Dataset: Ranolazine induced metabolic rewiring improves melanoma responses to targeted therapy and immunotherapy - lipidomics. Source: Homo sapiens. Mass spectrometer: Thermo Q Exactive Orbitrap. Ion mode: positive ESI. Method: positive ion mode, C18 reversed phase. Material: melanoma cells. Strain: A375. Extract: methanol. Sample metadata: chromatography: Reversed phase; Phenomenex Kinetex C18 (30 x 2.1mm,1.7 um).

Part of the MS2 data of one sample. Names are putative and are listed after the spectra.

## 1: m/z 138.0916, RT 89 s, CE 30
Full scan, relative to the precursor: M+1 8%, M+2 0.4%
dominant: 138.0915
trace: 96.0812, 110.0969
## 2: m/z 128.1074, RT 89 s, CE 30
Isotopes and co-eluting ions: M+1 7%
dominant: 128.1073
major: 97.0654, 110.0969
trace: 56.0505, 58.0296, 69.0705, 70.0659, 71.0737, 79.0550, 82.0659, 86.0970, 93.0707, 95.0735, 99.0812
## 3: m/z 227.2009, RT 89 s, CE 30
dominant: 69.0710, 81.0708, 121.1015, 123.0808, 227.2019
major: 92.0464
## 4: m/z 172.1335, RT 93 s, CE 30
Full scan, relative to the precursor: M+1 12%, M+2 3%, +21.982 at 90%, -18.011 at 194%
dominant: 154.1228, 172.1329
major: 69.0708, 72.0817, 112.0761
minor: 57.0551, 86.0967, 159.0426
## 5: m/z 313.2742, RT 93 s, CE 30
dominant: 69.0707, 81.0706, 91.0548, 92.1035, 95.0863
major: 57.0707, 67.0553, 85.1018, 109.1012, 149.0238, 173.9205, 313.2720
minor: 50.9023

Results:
1 (138.0916): The ion is C8H12NO+.
Fragment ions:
  96.0812 C6H10N+
  110.0969 C7H12N+
  138.0915 precursor
2 (128.1074): Likely formula C7H13NO ([M+H]+, ion C7H14NO+).
Fragment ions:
  69.0705 C5H9+
  70.0659 C4H8N+
  79.0550 C6H7+
  82.0659 C5H8N+
  86.0970 C5H12N+
  97.0654 C6H9O+
  110.0969 C7H12N+
  128.1073 precursor
Candidates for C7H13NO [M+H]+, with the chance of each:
  5-methyliminohexan-2-one, CN=C(C)CCC(C)=O 0.21
  something else 0.79
3 (227.2009): The ion is C14H27O2+.
Fragment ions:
  69.0710 C5H9+
  81.0708 C6H9+
  121.1015 C9H13+
  123.0808 C8H11O+
  227.2019 precursor
Candidates, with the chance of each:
  3,5-diethyl-2-methyl-5-[(E)-pent-1-enyl]oxolan-2-ol, CCCC=CC1(CC)CC(CC)C(C)(O)O1 as [M+H]+ 0.09
  9E-Dodecenyl acetate, CCC=CCCCCCCCCOC(C)=O as [M+H]+ 0.05
  hydroxytetradecanoate, CCCCCCCCCCCC(O)CC(=O)O as [M+H-H2O]+ 0.04
  something else 0.82
4 (172.1335): The ion is C9H18NO2+.
Fragment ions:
  69.0708 C5H9+
  72.0817 C4H10N+
  86.0967 C5H12N+
  112.0761 C6H10NO+
  154.1228 C9H16NO+
  172.1329 precursor
5 (313.2742): The ion is C19H37O3+. Possibly formed in the source.
Fragment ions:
  57.0707 C4H9+
  67.0553 C5H7+
  69.0707 C5H9+
  81.0706 C6H9+
  85.1018 C6H13+
  91.0548 C7H7+
  95.0863 C7H11+
  109.1012 C8H13+
  313.2720 precursor
